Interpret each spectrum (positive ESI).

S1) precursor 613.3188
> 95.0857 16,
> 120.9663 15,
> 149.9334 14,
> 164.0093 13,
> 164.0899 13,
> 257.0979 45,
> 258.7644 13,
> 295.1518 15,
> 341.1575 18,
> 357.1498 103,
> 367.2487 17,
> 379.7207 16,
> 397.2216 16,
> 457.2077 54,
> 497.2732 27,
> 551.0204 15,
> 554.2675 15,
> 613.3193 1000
No annotation. tR 5.2 min.

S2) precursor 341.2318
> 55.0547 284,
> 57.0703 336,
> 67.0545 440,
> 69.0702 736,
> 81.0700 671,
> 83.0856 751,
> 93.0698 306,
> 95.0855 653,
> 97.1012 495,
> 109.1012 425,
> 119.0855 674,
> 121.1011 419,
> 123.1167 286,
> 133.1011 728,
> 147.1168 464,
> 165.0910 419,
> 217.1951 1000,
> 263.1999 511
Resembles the [M+H]+ spectrum of Acaranoic acid (CCCCCCCCCCC1CC(C(=O)O)C(C)C(=O)O1, m/z 299.2217); the precursor differs by +C2H2O. Formula C19H32O5, [M+H]+. Suggests an acetyl group added. The formula is firmer than the structure. tR 5.2 min.
Peaks:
  m/z 55.0547 C4H7+
  m/z 57.0703 C4H9+
  m/z 67.0545 C5H7+
  m/z 69.0702 C5H9+
  m/z 81.0700 C6H9+
  m/z 83.0856 C6H11+
  m/z 93.0698 C7H9+
  m/z 95.0855 C7H11+
  m/z 97.1012 C7H13+
  m/z 109.1012 C8H13+
  m/z 119.0855 C9H11+
  m/z 121.1011 C9H13+
  m/z 123.1167 C9H15+
  m/z 133.1011 C10H13+
  m/z 147.1168 C11H15+
  m/z 165.0910 C10H13O2+
  m/z 217.1951 C16H25+
  m/z 263.1999 C17H27O2+ loss of C2H6O3

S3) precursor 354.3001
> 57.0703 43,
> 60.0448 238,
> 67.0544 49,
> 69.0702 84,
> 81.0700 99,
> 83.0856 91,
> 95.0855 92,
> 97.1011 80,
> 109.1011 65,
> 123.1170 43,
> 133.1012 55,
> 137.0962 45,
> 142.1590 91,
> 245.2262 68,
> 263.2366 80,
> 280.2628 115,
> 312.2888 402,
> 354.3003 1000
Composition C21H40NO3+; not identified further. tR 5.6 min.
Peaks:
  m/z 57.0703 C4H9+
  m/z 60.0448 C2H6NO+
  m/z 67.0544 C5H7+
  m/z 69.0702 C5H9+
  m/z 81.0700 C6H9+
  m/z 83.0856 C6H11+
  m/z 95.0855 C7H11+
  m/z 97.1011 C7H13+
  m/z 109.1011 C8H13+
  m/z 123.1170 C9H15+
  m/z 133.1012 C10H13+
  m/z 137.0962 C9H13O+
  m/z 142.1590 C9H20N+
  m/z 245.2262 C18H29+
  m/z 263.2366 C18H31O+ loss of C3H9NO2
  m/z 280.2628 C18H34NO+ loss of C3H6O2
  m/z 312.2888 C19H38NO2+ loss of C2H2O
  m/z 354.3003 C21H40NO3+ (precursor)

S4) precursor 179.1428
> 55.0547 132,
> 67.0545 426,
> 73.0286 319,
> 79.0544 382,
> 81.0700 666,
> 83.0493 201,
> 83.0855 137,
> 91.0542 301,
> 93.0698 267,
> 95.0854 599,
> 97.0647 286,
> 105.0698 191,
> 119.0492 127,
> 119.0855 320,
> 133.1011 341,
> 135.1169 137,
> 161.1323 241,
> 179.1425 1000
Composition C12H19O+; not identified further. tR 5.1 min.
Peaks:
  m/z 55.0547 C4H7+
  m/z 67.0545 C5H7+
  m/z 79.0544 C6H7+
  m/z 81.0700 C6H9+ loss of C6H10O
  m/z 83.0493 C5H7O+ loss of C7H12
  m/z 83.0855 C6H11+ loss of C6H8O
  m/z 91.0542 C7H7+ loss of C5H12O
  m/z 93.0698 C7H9+ loss of C5H10O
  m/z 95.0854 C7H11+ loss of C5H8O
  m/z 97.0647 C6H9O+ loss of C6H10
  m/z 105.0698 C8H9+ loss of C4H10O
  m/z 119.0855 C9H11+ loss of C3H8O
  m/z 133.1011 C10H13+ loss of C2H6O
  m/z 135.1169 C10H15+ loss of C2H4O
  m/z 161.1323 C12H17+ loss of H2O
  m/z 179.1425 C12H19O+ (precursor)

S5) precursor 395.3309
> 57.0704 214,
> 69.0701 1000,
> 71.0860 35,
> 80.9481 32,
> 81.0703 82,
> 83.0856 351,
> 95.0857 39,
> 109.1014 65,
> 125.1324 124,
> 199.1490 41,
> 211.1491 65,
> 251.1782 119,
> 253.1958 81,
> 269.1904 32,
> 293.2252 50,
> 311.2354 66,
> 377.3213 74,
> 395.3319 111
Composition C28H43O+; not identified further. Class: Steroids and steroid derivatives. tR 5.9 min.
Peaks:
  m/z 57.0704 C4H9+
  m/z 69.0701 C5H9+
  m/z 81.0703 C6H9+
  m/z 83.0856 C6H11+
  m/z 109.1014 C8H13+
  m/z 125.1324 C9H17+
  m/z 199.1490 C15H19+
  m/z 211.1491 C16H19+
  m/z 251.1782 C19H23+
  m/z 253.1958 C19H25+
  m/z 293.2252 C22H29+
  m/z 311.2354 C22H31O+ loss of C6H12
  m/z 377.3213 C28H41+ loss of H2O
  m/z 395.3319 C28H43O+ (precursor)

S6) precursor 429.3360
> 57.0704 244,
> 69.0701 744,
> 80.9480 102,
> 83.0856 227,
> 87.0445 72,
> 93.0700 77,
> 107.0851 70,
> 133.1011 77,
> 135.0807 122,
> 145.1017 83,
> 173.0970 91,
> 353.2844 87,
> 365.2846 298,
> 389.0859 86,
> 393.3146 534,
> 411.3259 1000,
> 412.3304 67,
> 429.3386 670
Composition C28H45O3+; not identified further. Class: Steroids and steroid derivatives. tR 6.0 min.
Peaks:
  m/z 57.0704 C4H9+
  m/z 69.0701 C5H9+
  m/z 83.0856 C6H11+
  m/z 87.0445 C4H7O2+
  m/z 93.0700 C7H9+
  m/z 107.0851 C8H11+
  m/z 133.1011 C10H13+
  m/z 135.0807 C9H11O+
  m/z 145.1017 C11H13+
  m/z 173.0970 C12H13O+
  m/z 353.2844 C25H37O+ loss of C3H8O2
  m/z 365.2846 C26H37O+ loss of C2H8O2
  m/z 393.3146 C28H41O+ loss of 2 H2O
  m/z 411.3259 C28H43O2+ loss of H2O
  m/z 429.3386 C28H45O3+ (precursor)

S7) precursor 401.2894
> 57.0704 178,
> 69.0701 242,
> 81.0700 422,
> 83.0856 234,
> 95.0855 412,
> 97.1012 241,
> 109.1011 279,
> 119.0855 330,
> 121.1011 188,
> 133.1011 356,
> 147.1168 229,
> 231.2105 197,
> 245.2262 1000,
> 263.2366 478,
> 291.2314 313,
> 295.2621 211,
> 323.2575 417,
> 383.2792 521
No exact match. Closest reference: Nephromopsic acid, CCCCCCCCCCCCCC1OC(=O)C(C)C1C(=O)O ([M+CH3OH+H]+ 359.2792), shifted by +42.0106 (+C2H2O). Formula C21H36O5, [M+CH3OH+H]+. The link is tentative. tR 5.5 min.
Peaks:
  m/z 57.0704 C4H9+
  m/z 69.0701 C5H9+
  m/z 81.0700 C6H9+
  m/z 83.0856 C6H11+
  m/z 95.0855 C7H11+
  m/z 97.1012 C7H13+
  m/z 109.1011 C8H13+
  m/z 119.0855 C9H11+
  m/z 121.1011 C9H13+
  m/z 133.1011 C10H13+
  m/z 147.1168 C11H15+
  m/z 263.2366 C18H31O+
  m/z 291.2314 C19H31O2+
  m/z 295.2621 C19H35O2+
  m/z 323.2575 C20H35O3+ loss of C2H6O3
  m/z 383.2792 C22H39O5+ loss of H2O

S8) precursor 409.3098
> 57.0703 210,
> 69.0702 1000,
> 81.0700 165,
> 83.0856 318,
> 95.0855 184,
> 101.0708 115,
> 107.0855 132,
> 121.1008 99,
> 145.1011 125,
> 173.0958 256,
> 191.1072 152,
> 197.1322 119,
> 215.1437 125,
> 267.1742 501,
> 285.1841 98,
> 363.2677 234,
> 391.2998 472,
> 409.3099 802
Best ion formula, uncertain: C28H41O2+. tR 5.2 min.
Peaks:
  m/z 57.0703 C4H9+
  m/z 69.0702 C5H9+
  m/z 81.0700 C6H9+
  m/z 83.0856 C6H11+
  m/z 95.0855 C7H11+
  m/z 107.0855 C8H11+
  m/z 121.1008 C9H13+
  m/z 145.1011 C11H13+
  m/z 173.0958 C12H13O+
  m/z 191.1072 C12H15O2+
  m/z 197.1322 C15H17+
  m/z 215.1437 C15H19O+
  m/z 267.1742 C19H23O+
  m/z 285.1841 C19H25O2+
  m/z 363.2677 C26H35O+ loss of C2H6O
  m/z 391.2998 C28H39O+ loss of H2O
  m/z 409.3099 C28H41O2+ (precursor)

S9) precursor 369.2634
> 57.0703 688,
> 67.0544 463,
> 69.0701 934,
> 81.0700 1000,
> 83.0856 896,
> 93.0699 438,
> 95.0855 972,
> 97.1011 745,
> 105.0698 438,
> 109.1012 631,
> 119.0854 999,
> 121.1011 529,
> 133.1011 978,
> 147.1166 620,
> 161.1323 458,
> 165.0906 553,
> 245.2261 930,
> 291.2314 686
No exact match. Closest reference: Rangiformic acid, CCCCCCCCCCCCCCC(C(=O)OC)C(CC(=O)O)C(=O)O ([M+H]+ 387.2741), shifted by -18.0106 (-H2O). Ion formula C21H37O5+. Probably water lost: an anhydro form, or an in-source dehydration ion of the same compound; the site is not known. The link is tentative. tR 5.5 min.
Peaks:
  m/z 57.0703 C4H9+
  m/z 67.0544 C5H7+
  m/z 69.0701 C5H9+
  m/z 81.0700 C6H9+
  m/z 83.0856 C6H11+
  m/z 93.0699 C7H9+
  m/z 95.0855 C7H11+
  m/z 97.1011 C7H13+
  m/z 105.0698 C8H9+
  m/z 109.1012 C8H13+
  m/z 119.0854 C9H11+
  m/z 121.1011 C9H13+
  m/z 133.1011 C10H13+
  m/z 147.1166 C11H15+
  m/z 161.1323 C12H17+
  m/z 165.0906 C10H13O2+
  m/z 245.2261 C18H29+
  m/z 291.2314 C19H31O2+ loss of C2H6O3

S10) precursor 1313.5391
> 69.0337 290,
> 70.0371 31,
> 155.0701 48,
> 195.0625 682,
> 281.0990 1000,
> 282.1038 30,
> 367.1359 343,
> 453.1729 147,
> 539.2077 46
No confident match or formula. tR 5.2 min.

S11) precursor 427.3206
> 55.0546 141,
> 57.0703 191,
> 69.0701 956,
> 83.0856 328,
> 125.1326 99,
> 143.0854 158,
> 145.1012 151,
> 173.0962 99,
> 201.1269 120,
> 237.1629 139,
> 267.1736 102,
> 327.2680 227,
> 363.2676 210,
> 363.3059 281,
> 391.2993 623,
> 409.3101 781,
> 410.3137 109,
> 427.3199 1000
Composition C28H43O3+; not identified further. Class: Steroids and steroid derivatives. tR 5.9 min.
Peaks:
  m/z 55.0546 C4H7+
  m/z 57.0703 C4H9+
  m/z 69.0701 C5H9+
  m/z 83.0856 C6H11+
  m/z 125.1326 C9H17+
  m/z 143.0854 C11H11+
  m/z 145.1012 C11H13+
  m/z 173.0962 C12H13O+
  m/z 201.1269 C14H17O+
  m/z 237.1629 C18H21+
  m/z 267.1736 C19H23O+
  m/z 327.2680 C23H35O+
  m/z 363.2676 C26H35O+ loss of C2H8O2
  m/z 363.3059 C27H39+ loss of CH2O2 + H2O
  m/z 391.2993 C28H39O+ loss of 2 H2O
  m/z 409.3101 C28H41O2+ loss of H2O
  m/z 427.3199 C28H43O3+ (precursor)

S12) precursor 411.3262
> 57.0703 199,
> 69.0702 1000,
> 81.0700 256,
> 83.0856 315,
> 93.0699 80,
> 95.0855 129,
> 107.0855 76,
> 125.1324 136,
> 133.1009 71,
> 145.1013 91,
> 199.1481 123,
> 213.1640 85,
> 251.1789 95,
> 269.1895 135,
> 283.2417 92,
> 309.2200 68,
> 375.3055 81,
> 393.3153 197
Composition C28H43O2+; not identified further. Class: Steroids and steroid derivatives. tR 5.4 min.
Peaks:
  m/z 57.0703 C4H9+
  m/z 69.0702 C5H9+
  m/z 81.0700 C6H9+
  m/z 83.0856 C6H11+
  m/z 93.0699 C7H9+
  m/z 95.0855 C7H11+
  m/z 107.0855 C8H11+
  m/z 125.1324 C9H17+
  m/z 133.1009 C10H13+
  m/z 145.1013 C11H13+
  m/z 199.1481 C15H19+
  m/z 213.1640 C16H21+
  m/z 251.1789 C19H23+
  m/z 269.1895 C19H25O+
  m/z 283.2417 C21H31+
  m/z 309.2200 C22H29O+
  m/z 375.3055 C28H39+ loss of 2 H2O
  m/z 393.3153 C28H41O+ loss of H2O

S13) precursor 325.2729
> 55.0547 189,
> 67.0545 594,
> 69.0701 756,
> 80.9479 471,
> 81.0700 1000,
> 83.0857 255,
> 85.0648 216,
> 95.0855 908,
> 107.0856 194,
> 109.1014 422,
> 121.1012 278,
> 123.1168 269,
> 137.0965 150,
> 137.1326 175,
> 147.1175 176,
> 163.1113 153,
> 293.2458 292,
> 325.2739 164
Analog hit: FA 18:3 ethyl ester | [M+H]+ | delta +18.0106 | +H2O. Ion formula C20H37O3+. Likely change: water added: a hydrated form, or a less dehydrated ion of the same compound. Treat the relationship as a lead only. tR 5.7 min.
Peaks:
  m/z 55.0547 C4H7+
  m/z 67.0545 C5H7+
  m/z 69.0701 C5H9+
  m/z 81.0700 C6H9+
  m/z 83.0857 C6H11+
  m/z 85.0648 C5H9O+
  m/z 95.0855 C7H11+
  m/z 107.0856 C8H11+
  m/z 109.1014 C8H13+
  m/z 121.1012 C9H13+
  m/z 123.1168 C9H15+
  m/z 137.0965 C9H13O+
  m/z 137.1326 C10H17+
  m/z 147.1175 C11H15+
  m/z 163.1113 C11H15O+
  m/z 325.2739 C20H37O3+ (precursor)

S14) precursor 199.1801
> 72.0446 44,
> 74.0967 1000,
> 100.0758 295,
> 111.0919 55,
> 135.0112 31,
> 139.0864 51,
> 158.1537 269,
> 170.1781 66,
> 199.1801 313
C11H23N2O+; most likely C11H22N2O as [M+H]+. No structure assigned. tR 6.2 min.
Peaks:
  m/z 72.0446 C3H6NO+
  m/z 74.0967 C4H12N+
  m/z 100.0758 C5H10NO+ loss of C6H13N
  m/z 111.0919 C6H11N2+ loss of C5H12O
  m/z 158.1537 C9H20NO+ loss of C2H3N
  m/z 199.1801 C11H23N2O+ (precursor)
Candidates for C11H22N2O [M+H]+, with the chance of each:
  3-cyclohexyl-1,1-diethylurea, CCN(CC)C(=O)NC1CCCCC1: 36%
  not listed: 64%

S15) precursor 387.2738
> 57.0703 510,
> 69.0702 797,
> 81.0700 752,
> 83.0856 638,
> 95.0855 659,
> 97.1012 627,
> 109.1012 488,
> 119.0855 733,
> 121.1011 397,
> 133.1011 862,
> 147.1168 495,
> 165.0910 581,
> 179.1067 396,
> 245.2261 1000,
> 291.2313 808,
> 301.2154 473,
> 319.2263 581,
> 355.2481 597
C21H39O6+; most likely C21H38O6 as [M+H]+. No structure assigned. Class: Carboxylic acids and derivatives. tR 5.1 min.
Peaks:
  m/z 57.0703 C4H9+
  m/z 69.0702 C5H9+
  m/z 81.0700 C6H9+
  m/z 83.0856 C6H11+
  m/z 95.0855 C7H11+
  m/z 97.1012 C7H13+
  m/z 109.1012 C8H13+
  m/z 119.0855 C9H11+
  m/z 121.1011 C9H13+
  m/z 133.1011 C10H13+
  m/z 147.1168 C11H15+
  m/z 165.0910 C10H13O2+
  m/z 179.1067 C11H15O2+
  m/z 245.2261 C18H29+
  m/z 291.2313 C19H31O2+ loss of C2H8O4
  m/z 301.2154 C20H29O2+ loss of CH10O4
  m/z 319.2263 C20H31O3+ loss of CH8O3
  m/z 355.2481 C20H35O5+ loss of CH4O
Candidates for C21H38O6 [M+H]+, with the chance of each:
  Isorangiformic acid, CCCCCCCCCCCCCCC(C(=O)O)C(CC(=O)O)C(=O)OC: 4%
  2-(2-methoxy-2-oxoethyl)-3-tetradecylbutanedioic acid, CCCCCCCCCCCCCCC(C(=O)O)C(CC(=O)OC)C(=O)O: 4%
  Rangiformic acid, CCCCCCCCCCCCCCC(C(=O)OC)C(CC(=O)O)C(=O)O: 4%
  not listed: 88%

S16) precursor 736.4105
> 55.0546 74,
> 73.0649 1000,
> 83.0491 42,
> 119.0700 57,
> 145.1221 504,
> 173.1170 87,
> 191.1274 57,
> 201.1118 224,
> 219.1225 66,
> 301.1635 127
C35H62NO15+; most likely C35H58O15 as [M+NH4]+. No structure assigned. Class: Carboxylic acids and derivatives. tR 5.2 min.
Peaks:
  m/z 55.0546 C4H7+
  m/z 73.0649 C4H9O+
  m/z 83.0491 C5H7O+
  m/z 119.0700 C5H11O3+
  m/z 145.1221 C8H17O2+
  m/z 173.1170 C9H17O3+
  m/z 191.1274 C9H19O4+
  m/z 201.1118 C10H17O4+
  m/z 219.1225 C10H19O5+
  m/z 301.1635 C15H25O6+
Candidates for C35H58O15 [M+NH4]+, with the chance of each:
  CC(C)C(O)C(=O)OC(C(=O)OC(C(=O)OC(C(=O)OC(C(=O)OC(C(=O)OC(C(=O)O)C(C)C)C(C)C)C(C)C)C(C)C)C(C)C)C(C)C (in silico): 22%
  not listed: 78%

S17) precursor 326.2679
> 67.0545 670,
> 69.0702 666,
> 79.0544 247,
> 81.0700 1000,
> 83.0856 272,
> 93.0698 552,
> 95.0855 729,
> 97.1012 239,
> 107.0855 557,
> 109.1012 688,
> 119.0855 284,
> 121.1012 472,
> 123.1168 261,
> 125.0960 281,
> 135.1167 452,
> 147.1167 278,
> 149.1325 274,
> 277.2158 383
Composition C19H36NO3+; not identified further. tR 5.1 min.
Peaks:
  m/z 67.0545 C5H7+
  m/z 69.0702 C5H9+
  m/z 79.0544 C6H7+
  m/z 81.0700 C6H9+
  m/z 83.0856 C6H11+
  m/z 93.0698 C7H9+
  m/z 95.0855 C7H11+
  m/z 97.1012 C7H13+
  m/z 107.0855 C8H11+
  m/z 109.1012 C8H13+
  m/z 119.0855 C9H11+
  m/z 121.1012 C9H13+
  m/z 123.1168 C9H15+
  m/z 125.0960 C8H13O+
  m/z 135.1167 C10H15+
  m/z 147.1167 C11H15+
  m/z 149.1325 C11H17+
  m/z 277.2158 C18H29O2+ loss of CH7NO

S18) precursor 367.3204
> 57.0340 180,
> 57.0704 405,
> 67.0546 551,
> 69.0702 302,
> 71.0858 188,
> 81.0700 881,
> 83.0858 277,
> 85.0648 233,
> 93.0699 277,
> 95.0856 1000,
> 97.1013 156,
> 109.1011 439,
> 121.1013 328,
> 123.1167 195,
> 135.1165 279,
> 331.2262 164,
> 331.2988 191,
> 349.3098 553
Level 3: related to FA 22:1, with +CO (+27.9949 Da). That gives C23H42O3 ([M+H]+). Treat the relationship as a lead only. tR 5.2 min.
Peaks:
  m/z 57.0340 C3H5O+
  m/z 57.0704 C4H9+
  m/z 67.0546 C5H7+
  m/z 69.0702 C5H9+
  m/z 71.0858 C5H11+
  m/z 81.0700 C6H9+
  m/z 83.0858 C6H11+
  m/z 85.0648 C5H9O+
  m/z 93.0699 C7H9+
  m/z 95.0856 C7H11+
  m/z 97.1013 C7H13+
  m/z 109.1011 C8H13+
  m/z 121.1013 C9H13+
  m/z 123.1167 C9H15+
  m/z 135.1165 C10H15+
  m/z 331.2988 C23H39O+ loss of 2 H2O
  m/z 349.3098 C23H41O2+ loss of H2O

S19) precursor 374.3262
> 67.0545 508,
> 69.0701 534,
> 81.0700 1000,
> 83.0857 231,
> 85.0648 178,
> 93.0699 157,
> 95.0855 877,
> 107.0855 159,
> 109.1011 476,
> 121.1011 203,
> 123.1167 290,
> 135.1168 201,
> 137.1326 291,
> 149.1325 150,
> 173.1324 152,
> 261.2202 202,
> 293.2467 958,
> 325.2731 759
C21H44NO4+; most likely C21H40O4 as [M+NH4]+. No structure assigned. Class: Fatty Acyls. tR 5.4 min.
Peaks:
  m/z 67.0545 C5H7+
  m/z 69.0701 C5H9+
  m/z 81.0700 C6H9+
  m/z 83.0857 C6H11+
  m/z 85.0648 C5H9O+
  m/z 93.0699 C7H9+
  m/z 95.0855 C7H11+
  m/z 107.0855 C8H11+
  m/z 109.1011 C8H13+
  m/z 121.1011 C9H13+
  m/z 123.1167 C9H15+
  m/z 135.1168 C10H15+
  m/z 137.1326 C10H17+
  m/z 149.1325 C11H17+
  m/z 173.1324 C13H17+
  m/z 261.2202 C18H29O+
  m/z 293.2467 C19H33O2+ loss of C2H11NO2
  m/z 325.2731 C20H37O3+ loss of CH7NO

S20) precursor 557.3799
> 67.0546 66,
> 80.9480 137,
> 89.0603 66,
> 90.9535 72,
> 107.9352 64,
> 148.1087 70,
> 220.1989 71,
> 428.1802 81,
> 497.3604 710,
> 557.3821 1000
Composition C32H54NaO6+; not identified further. tR 5.4 min.
Peaks:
  m/z 67.0546 C5H7+
  m/z 497.3604 C30H50NaO4+ loss of C2H4O2
  m/z 557.3821 C32H54NaO6+ (precursor)
Candidates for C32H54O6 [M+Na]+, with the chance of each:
  CC(=O)OC1CC2C3(C)CCC(O)C(C)(C)C3CCC2(C)C2(C)CCC(O)(C3(C)CCC(C(C)(C)O)O3)C12: 8%
  CC(=O)OC1CC2C(C)(CCC(O)C2(C)C)C2=CCC3(C)C(C(C)CC(O)C(O)C(C)(C)O)CCC3(C)C21: 5%
  not listed: 87%

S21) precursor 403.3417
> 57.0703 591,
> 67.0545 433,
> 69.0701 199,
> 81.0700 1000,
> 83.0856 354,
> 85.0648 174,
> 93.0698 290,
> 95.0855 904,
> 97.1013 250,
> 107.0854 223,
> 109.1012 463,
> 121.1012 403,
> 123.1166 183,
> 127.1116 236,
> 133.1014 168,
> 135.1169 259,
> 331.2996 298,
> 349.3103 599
C23H47O5+; most likely C23H46O5 as [M+H]+. No structure assigned. Class: Fatty Acyls. tR 5.2 min.
Peaks:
  m/z 57.0703 C4H9+
  m/z 67.0545 C5H7+
  m/z 69.0701 C5H9+
  m/z 81.0700 C6H9+
  m/z 83.0856 C6H11+
  m/z 85.0648 C5H9O+
  m/z 93.0698 C7H9+
  m/z 95.0855 C7H11+
  m/z 97.1013 C7H13+
  m/z 107.0854 C8H11+
  m/z 109.1012 C8H13+
  m/z 121.1012 C9H13+
  m/z 123.1166 C9H15+
  m/z 127.1116 C8H15O+
  m/z 133.1014 C10H13+
  m/z 135.1169 C10H15+
  m/z 331.2996 C23H39O+ loss of H8O4
  m/z 349.3103 C23H41O2+ loss of 3 H2O

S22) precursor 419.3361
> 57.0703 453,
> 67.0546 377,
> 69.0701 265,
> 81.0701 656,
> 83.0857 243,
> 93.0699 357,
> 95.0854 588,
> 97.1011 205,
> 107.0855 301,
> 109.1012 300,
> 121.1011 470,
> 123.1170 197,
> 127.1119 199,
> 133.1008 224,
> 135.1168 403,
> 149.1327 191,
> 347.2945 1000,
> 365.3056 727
C23H47O6+; most likely C23H46O6 as [M+H]+. No structure assigned. Class: Fatty Acyls. tR 5.6 min.
Peaks:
  m/z 57.0703 C4H9+
  m/z 67.0546 C5H7+
  m/z 69.0701 C5H9+
  m/z 81.0701 C6H9+
  m/z 83.0857 C6H11+
  m/z 93.0699 C7H9+
  m/z 95.0854 C7H11+
  m/z 97.1011 C7H13+
  m/z 107.0855 C8H11+
  m/z 109.1012 C8H13+
  m/z 121.1011 C9H13+
  m/z 123.1170 C9H15+
  m/z 127.1119 C8H15O+
  m/z 133.1008 C10H13+
  m/z 135.1168 C10H15+
  m/z 149.1327 C11H17+
  m/z 347.2945 C23H39O2+ loss of H8O4
  m/z 365.3056 C23H41O3+ loss of 3 H2O
Candidates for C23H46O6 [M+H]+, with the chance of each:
  9,10,12,13-tetrahydroxytricosanoic acid, CCCCCCCCCCC(O)C(O)CC(O)C(O)CCCCCCCC(=O)O: 11%
  CCCCCCCC(O)C(O)CCC(O)C(O)CCCCCCCCCC(=O)O (in silico): 7%
  not listed: 82%

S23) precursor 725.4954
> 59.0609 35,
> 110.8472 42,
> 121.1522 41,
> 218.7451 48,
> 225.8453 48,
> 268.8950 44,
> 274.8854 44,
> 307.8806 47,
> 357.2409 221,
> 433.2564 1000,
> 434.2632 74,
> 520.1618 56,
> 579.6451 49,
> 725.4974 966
Unassigned. tR 5.8 min.

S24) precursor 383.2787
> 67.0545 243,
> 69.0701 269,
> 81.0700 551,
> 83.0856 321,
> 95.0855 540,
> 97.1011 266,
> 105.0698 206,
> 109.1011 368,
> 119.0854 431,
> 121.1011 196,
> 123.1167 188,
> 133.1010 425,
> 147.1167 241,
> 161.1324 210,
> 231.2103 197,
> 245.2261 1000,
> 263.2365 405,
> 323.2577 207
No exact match. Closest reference: Neodihydroprotolichesterinic acid, CC1C(=O)OC(CCCCCCCCCC(C)(C)C)C1C(=O)O ([M+H]+ 327.2530), shifted by +56.0262 (+C3H4O). Likely C22H38O5, observed as [M+H]+. The link is tentative. tR 5.5 min.
Peaks:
  m/z 67.0545 C5H7+
  m/z 69.0701 C5H9+
  m/z 81.0700 C6H9+
  m/z 83.0856 C6H11+
  m/z 95.0855 C7H11+
  m/z 97.1011 C7H13+
  m/z 105.0698 C8H9+
  m/z 109.1011 C8H13+
  m/z 119.0854 C9H11+
  m/z 121.1011 C9H13+
  m/z 123.1167 C9H15+
  m/z 133.1010 C10H13+
  m/z 147.1167 C11H15+
  m/z 161.1324 C12H17+
  m/z 245.2261 C18H29+
  m/z 263.2365 C18H31O+

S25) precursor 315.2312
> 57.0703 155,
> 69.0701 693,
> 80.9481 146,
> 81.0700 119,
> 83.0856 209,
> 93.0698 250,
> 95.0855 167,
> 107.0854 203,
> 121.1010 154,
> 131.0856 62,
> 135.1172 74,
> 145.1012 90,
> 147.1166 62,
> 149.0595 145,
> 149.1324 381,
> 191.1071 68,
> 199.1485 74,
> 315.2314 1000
Composition C21H31O2+; not identified further. tR 5.3 min.
Peaks:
  m/z 57.0703 C4H9+
  m/z 69.0701 C5H9+
  m/z 81.0700 C6H9+
  m/z 83.0856 C6H11+
  m/z 93.0698 C7H9+
  m/z 95.0855 C7H11+
  m/z 107.0854 C8H11+
  m/z 121.1010 C9H13+
  m/z 131.0856 C10H11+
  m/z 135.1172 C10H15+
  m/z 145.1012 C11H13+
  m/z 147.1166 C11H15+
  m/z 149.0595 C9H9O2+
  m/z 149.1324 C11H17+
  m/z 191.1071 C12H15O2+
  m/z 199.1485 C15H19+
  m/z 315.2314 C21H31O2+ (precursor)

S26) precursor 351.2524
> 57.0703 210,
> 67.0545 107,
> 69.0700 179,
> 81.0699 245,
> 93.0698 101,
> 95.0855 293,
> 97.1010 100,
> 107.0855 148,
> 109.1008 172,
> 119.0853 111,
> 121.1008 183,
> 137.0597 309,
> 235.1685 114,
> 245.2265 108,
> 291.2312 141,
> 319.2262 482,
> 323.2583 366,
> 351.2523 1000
Composition C21H35O4+; not identified further. tR 5.4 min.
Peaks:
  m/z 57.0703 C4H9+
  m/z 67.0545 C5H7+
  m/z 69.0700 C5H9+
  m/z 81.0699 C6H9+
  m/z 93.0698 C7H9+
  m/z 95.0855 C7H11+
  m/z 97.1010 C7H13+
  m/z 107.0855 C8H11+
  m/z 109.1008 C8H13+
  m/z 119.0853 C9H11+
  m/z 121.1008 C9H13+
  m/z 137.0597 C8H9O2+
  m/z 235.1685 C15H23O2+
  m/z 245.2265 C18H29+
  m/z 291.2312 C19H31O2+ loss of C2H4O2
  m/z 319.2262 C20H31O3+ loss of CH4O
  m/z 323.2583 C20H35O3+ loss of CO
  m/z 351.2523 C21H35O4+ (precursor)

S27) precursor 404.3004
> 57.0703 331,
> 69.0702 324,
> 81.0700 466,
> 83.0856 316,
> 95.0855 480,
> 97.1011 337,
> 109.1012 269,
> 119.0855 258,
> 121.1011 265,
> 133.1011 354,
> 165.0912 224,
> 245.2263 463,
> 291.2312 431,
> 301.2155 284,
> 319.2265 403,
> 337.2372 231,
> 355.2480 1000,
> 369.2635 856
C21H42NO6+; most likely C21H38O6 as [M+NH4]+. No structure assigned. Class: Carboxylic acids and derivatives. tR 5.1 min.
Peaks:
  m/z 57.0703 C4H9+
  m/z 69.0702 C5H9+
  m/z 81.0700 C6H9+
  m/z 83.0856 C6H11+
  m/z 95.0855 C7H11+
  m/z 97.1011 C7H13+
  m/z 109.1012 C8H13+
  m/z 119.0855 C9H11+
  m/z 121.1011 C9H13+
  m/z 133.1011 C10H13+
  m/z 165.0912 C10H13O2+
  m/z 245.2263 C18H29+
  m/z 291.2312 C19H31O2+
  m/z 301.2155 C20H29O2+
  m/z 319.2265 C20H31O3+ loss of CH11NO3
  m/z 337.2372 C20H33O4+ loss of CH9NO2
  m/z 355.2480 C20H35O5+ loss of CH7NO
  m/z 369.2635 C21H37O5+ loss of H2O + NH3

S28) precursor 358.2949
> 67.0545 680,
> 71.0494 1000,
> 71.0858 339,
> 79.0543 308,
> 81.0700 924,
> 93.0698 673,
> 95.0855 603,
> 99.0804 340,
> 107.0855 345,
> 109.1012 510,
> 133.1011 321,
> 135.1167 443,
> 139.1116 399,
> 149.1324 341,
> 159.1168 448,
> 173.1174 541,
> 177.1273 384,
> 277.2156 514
Composition C20H40NO4+; not identified further. tR 5.1 min.
Peaks:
  m/z 67.0545 C5H7+
  m/z 71.0494 C4H7O+
  m/z 71.0858 C5H11+
  m/z 79.0543 C6H7+
  m/z 81.0700 C6H9+
  m/z 93.0698 C7H9+
  m/z 95.0855 C7H11+
  m/z 99.0804 C6H11O+
  m/z 107.0855 C8H11+
  m/z 109.1012 C8H13+
  m/z 133.1011 C10H13+
  m/z 135.1167 C10H15+
  m/z 139.1116 C9H15O+
  m/z 149.1324 C11H17+
  m/z 159.1168 C12H15+
  m/z 173.1174 C9H17O3+
  m/z 177.1273 C12H17O+
  m/z 277.2156 C18H29O2+ loss of C2H11NO2

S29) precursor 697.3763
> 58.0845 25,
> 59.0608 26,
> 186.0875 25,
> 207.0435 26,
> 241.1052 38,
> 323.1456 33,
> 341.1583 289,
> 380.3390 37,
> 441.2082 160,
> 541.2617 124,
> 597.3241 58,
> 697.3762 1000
No annotation. tR 5.8 min.

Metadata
Source given for the study: environmental samples
MS platform: Q Exactive
Preparation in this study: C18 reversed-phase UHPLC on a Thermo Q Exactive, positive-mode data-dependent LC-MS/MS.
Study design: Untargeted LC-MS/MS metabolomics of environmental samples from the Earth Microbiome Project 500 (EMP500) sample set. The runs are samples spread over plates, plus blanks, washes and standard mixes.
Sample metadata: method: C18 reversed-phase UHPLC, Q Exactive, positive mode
Data set: EMP 500 Metabolomics
